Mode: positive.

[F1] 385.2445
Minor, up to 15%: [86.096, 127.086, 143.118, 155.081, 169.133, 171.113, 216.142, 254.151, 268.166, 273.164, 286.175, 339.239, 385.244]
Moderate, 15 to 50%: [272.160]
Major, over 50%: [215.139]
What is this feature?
Ion C18H33N4O5+, likely [M+H]+ of C18H32N4O5; structure open. Class: Polypeptides. Observed at 2.3 min.
Ranked candidates for C18H32N4O5 [M+H]+: CCC(C)C(N)C(=O)NCC(=O)N1CCCC1C(=O)NC(C(=O)O)C(C)C (in silico), p=0.11 | CC(C)CC(N)C(=O)NCC(=O)N1CCCC1C(=O)NC(C(=O)O)C(C)C (in silico), p=0.11 | something else, p=0.78
Assigned peaks: 385.244 C18H33N4O5+ (precursor) | 272.160 C12H22N3O4+ | 268.166 C13H22N3O3+ | 215.139 C10H19N2O3+ | 155.081 C7H11N2O2+ | 127.086 C6H11N2O+ | 86.096 C5H12N+

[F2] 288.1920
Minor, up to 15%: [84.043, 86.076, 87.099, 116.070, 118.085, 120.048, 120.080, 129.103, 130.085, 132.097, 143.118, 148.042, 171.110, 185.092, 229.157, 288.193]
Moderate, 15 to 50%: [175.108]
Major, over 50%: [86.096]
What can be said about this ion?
Ion C13H26N3O4+, likely [M+H]+ of C13H25N3O4; structure open. Class: Polypeptides. Observed at 2.1 min.
Ranked candidates for C13H25N3O4 [M+H]+: Leu-Gly-Val, CC(C)CC(N)C(=O)NCC(=O)NC(C(=O)O)C(C)C, p=0.28 | Ile-Gly-Val, CCC(C)C(N)C(=O)NCC(=O)NC(C(=O)O)C(C)C, p=0.17 | something else, p=0.55
Assigned peaks: 288.193 C13H26N3O4+ (precursor) | 185.092 C8H13N2O3+ | 175.108 C7H15N2O3+ | 143.118 C7H15N2O+ | 130.085 C6H12NO2+ | 129.103 C6H13N2O+ | 120.080 C8H10N+ | 118.085 C5H12NO2+ | 116.070 C5H10NO2+ | 86.096 C5H12N+

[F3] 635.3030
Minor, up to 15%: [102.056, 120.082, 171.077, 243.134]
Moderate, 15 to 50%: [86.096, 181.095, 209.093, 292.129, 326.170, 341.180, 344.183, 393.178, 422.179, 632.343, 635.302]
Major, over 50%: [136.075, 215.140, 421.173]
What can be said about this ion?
Ion C29H43N6O10+, likely [M+H]+ of C29H42N6O10; structure open. Class: Carboxylic acids and derivatives. Observed at 2.3 min.
Ranked candidates for C29H42N6O10 [M+H]+: CC(C)C(NC(=O)C1CCCN1C(=O)C(CCC(=O)O)NC(=O)C(CCC(N)=O)NC(=O)C(N)Cc1ccc(O)cc1)C(=O)O (in silico), p=0.23 | something else, p=0.77
Assigned peaks: 635.302 C29H43N6O10+ (precursor) | 421.173 C19H25N4O7+ | 326.170 C15H24N3O5+ | 292.129 C14H18N3O4+ | 215.140 C13H17N3+• | 209.093 C10H13N2O3+ | 171.077 C7H11N2O3+ | 136.075 C8H10NO+ | 120.082 C8H10N+ | 102.056 C4H8NO2+ | 86.096 C5H12N+

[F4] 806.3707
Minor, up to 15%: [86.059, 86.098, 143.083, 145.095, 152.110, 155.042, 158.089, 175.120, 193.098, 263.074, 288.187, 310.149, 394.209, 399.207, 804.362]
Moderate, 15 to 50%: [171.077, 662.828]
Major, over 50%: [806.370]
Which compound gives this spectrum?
No annotation. Observed at 2.1 min.

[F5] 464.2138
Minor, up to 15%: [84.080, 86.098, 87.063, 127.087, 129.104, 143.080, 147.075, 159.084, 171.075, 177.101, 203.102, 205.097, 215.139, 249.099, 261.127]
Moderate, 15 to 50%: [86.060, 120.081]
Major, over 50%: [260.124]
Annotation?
Ion C21H30N5O7+, likely [M+H]+ of C21H29N5O7; structure open. Class: Carboxylic acids and derivatives. Observed at 2.2 min.
Ranked candidates for C21H29N5O7 [M+H]+: CC(NC(=O)CNC(=O)C1CC(O)CN1C(=O)C(Cc1ccccc1)NC(=O)CN)C(=O)O (in silico), p=0.22 | something else, p=0.78
Assigned peaks: 260.124 C10H18N3O5+ | 171.075 C7H11N2O3+ | 120.081 C8H10N+ | 86.060 C4H8NO+

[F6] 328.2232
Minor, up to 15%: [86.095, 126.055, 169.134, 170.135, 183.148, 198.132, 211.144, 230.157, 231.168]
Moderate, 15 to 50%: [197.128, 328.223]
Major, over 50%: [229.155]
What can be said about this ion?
Ion C16H30N3O4+, likely [M+H]+ of C16H29N3O4; structure open. Class: Carboxylic acids and derivatives. Observed at 2.3 min.
Ranked candidates for C16H29N3O4 [M+H]+: Diprotin B, CC(C)CC(NC(=O)C1CCCN1C(=O)C(N)C(C)C)C(=O)O, p=0.50 | CCC(C)C(NC(=O)C1CCCN1C(=O)C(N)C(C)C)C(=O)O, p=0.31 | something else, p=0.19
Assigned peaks: 328.223 C16H30N3O4+ (precursor) | 229.155 C11H21N2O3+ | 197.128 C10H17N2O2+ | 183.148 C10H19N2O+ | 169.134 C9H17N2O+

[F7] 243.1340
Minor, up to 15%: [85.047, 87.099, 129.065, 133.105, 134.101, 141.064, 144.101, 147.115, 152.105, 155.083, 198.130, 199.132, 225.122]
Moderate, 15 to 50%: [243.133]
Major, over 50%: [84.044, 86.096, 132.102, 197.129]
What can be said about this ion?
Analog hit: Pyroglutamylvaline | CC(C)C(NC(=O)C1CCC(=O)N1)C(=O)O | [M+H]+ | delta +14.0157 | +CH2. Ion C11H19N2O4+, neutral C11H18N2O4. Most simply one more CH2 (methylated form or homolog), position undetermined. The link is tentative. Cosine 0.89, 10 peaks. Observed at 2.3 min.
Assigned peaks: 243.133 C11H19N2O4+ (precursor) | 225.122 C11H17N2O3+ | 197.129 C10H17N2O2+ | 152.105 C9H14NO+ | 132.102 C6H14NO2+ | 129.065 C5H9N2O2+ | 86.096 C5H12N+ | 84.044 C4H6NO+

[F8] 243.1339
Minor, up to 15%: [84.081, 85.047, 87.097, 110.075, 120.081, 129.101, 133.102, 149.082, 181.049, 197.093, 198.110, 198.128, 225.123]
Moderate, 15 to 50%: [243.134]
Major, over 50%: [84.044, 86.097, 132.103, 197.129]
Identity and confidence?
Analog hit: Pyroglutamylvaline | CC(C)C(NC(=O)C1CCC(=O)N1)C(=O)O | [M+H]+ | delta +14.0157 | +CH2. So [M+H]+ of C11H18N2O4. Most simply one more CH2 (methylated form or homolog), position undetermined. The link is tentative. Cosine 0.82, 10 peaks. Observed at 2.3 min.
Assigned peaks: 243.134 C11H19N2O4+ (precursor) | 225.123 C11H17N2O3+ | 197.129 C10H17N2O2+ | 133.102 C10H13+ | 132.103 C6H14NO2+ | 86.097 C5H12N+ | 84.081 C5H10N+ | 84.044 C4H6NO+

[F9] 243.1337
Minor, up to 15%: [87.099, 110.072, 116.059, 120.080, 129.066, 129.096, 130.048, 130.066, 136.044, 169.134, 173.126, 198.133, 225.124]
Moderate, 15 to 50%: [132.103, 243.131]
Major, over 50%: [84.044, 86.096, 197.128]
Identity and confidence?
Ion C11H19N2O4+, likely [M+H]+ of C11H18N2O4; structure open. Class: Carboxylic acids and derivatives. Observed at 2.1 min.
Ranked candidates for C11H18N2O4 [M+H]+: 3-(5-butan-2-yl-3,6-dioxopiperazin-2-yl)propanoic acid, CCC(C)C1NC(=O)C(CCC(=O)O)NC1=O, p=0.07 | PyroglutamylIsoleucine, CCC(C)C(NC(=O)C1CCC(=O)N1)C(=O)O, p=0.06 | Pyroglutamylleucine, CC(C)CC(NC(=O)C1CCC(=O)N1)C(=O)O, p=0.05 | something else, p=0.82
Assigned peaks: 243.131 C11H19N2O4+ (precursor) | 225.124 C11H17N2O3+ | 197.128 C10H17N2O2+ | 169.134 C9H17N2O+ | 132.103 C6H14NO2+ | 129.066 C5H9N2O2+ | 120.080 C8H10N+ | 86.096 C5H12N+ | 84.044 C4H6NO+

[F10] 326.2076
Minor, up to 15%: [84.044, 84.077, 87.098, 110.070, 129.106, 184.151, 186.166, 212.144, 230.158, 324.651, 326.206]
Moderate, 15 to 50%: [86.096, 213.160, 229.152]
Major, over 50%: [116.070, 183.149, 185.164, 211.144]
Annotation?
Ion C16H28N3O4+, likely [M+H]+ of C16H27N3O4; structure open. Observed at 2.1 min.
Ranked candidates for C16H27N3O4 [M+H]+: Pro-Ile-Pro, CCC(C)C(NC(=O)C1CCCN1)C(=O)N1CCCC1C(=O)O, p=0.22 | Pro-Leu-Pro, CC(C)CC(NC(=O)C1CCCN1)C(=O)N1CCCC1C(=O)O, p=0.11 | Ile-Pro-Pro, CCC(C)C(N)C(=O)N1CCCC1C(=O)N1CCCC1C(=O)O, p=0.07 | something else, p=0.60
Assigned peaks: 326.206 C16H28N3O4+ (precursor) | 229.152 C11H21N2O3+ | 213.160 C11H21N2O2+ | 212.144 C15H18N+ | 211.144 C11H19N2O2+ | 185.164 C10H21N2O+ | 183.149 C10H19N2O+ | 116.070 C5H10NO2+ | 86.096 C5H12N+

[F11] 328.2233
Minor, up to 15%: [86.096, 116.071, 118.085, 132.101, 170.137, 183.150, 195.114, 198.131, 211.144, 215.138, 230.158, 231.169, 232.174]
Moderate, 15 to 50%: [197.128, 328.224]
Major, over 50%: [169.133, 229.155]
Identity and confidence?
Ion C16H30N3O4+, likely [M+H]+ of C16H29N3O4; structure open. Class: Carboxylic acids and derivatives. Observed at 2.3 min.
Ranked candidates for C16H29N3O4 [M+H]+: Diprotin B, CC(C)CC(NC(=O)C1CCCN1C(=O)C(N)C(C)C)C(=O)O, p=0.44 | CCC(C)C(NC(=O)C1CCCN1C(=O)C(N)C(C)C)C(=O)O, p=0.30 | something else, p=0.26
Assigned peaks: 328.224 C16H30N3O4+ (precursor) | 231.169 C11H23N2O3+ | 229.155 C11H21N2O3+ | 197.128 C10H17N2O2+ | 183.150 C10H19N2O+ | 169.133 C9H17N2O+

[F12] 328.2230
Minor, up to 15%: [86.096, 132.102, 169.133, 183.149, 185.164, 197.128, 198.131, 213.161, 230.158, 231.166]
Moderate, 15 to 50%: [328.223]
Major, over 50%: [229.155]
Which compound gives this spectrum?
Ion C16H30N3O4+, likely [M+H]+ of C16H29N3O4; structure open. Class: Carboxylic acids and derivatives. Observed at 2.3 min.
Ranked candidates for C16H29N3O4 [M+H]+: Diprotin B, CC(C)CC(NC(=O)C1CCCN1C(=O)C(N)C(C)C)C(=O)O, p=0.50 | CCC(C)C(NC(=O)C1CCCN1C(=O)C(N)C(C)C)C(=O)O, p=0.31 | something else, p=0.19
Assigned peaks: 328.223 C16H30N3O4+ (precursor) | 229.155 C11H21N2O3+ | 197.128 C10H17N2O2+ | 169.133 C9H17N2O+

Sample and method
Organism listed for the study: Homo sapiens
Acquired on: maXis
Preparation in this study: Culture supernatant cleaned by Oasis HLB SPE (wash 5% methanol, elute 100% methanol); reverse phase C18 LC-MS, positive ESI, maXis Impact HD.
Medium: brain heart infusion broth
Strain: Acinetobacter radioresistens SK82
Material: culture supernatant
Extract: SPE, 100% methanol elution
Method: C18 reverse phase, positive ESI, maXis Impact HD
Setting: aerobic
Study: HMP cultures full set
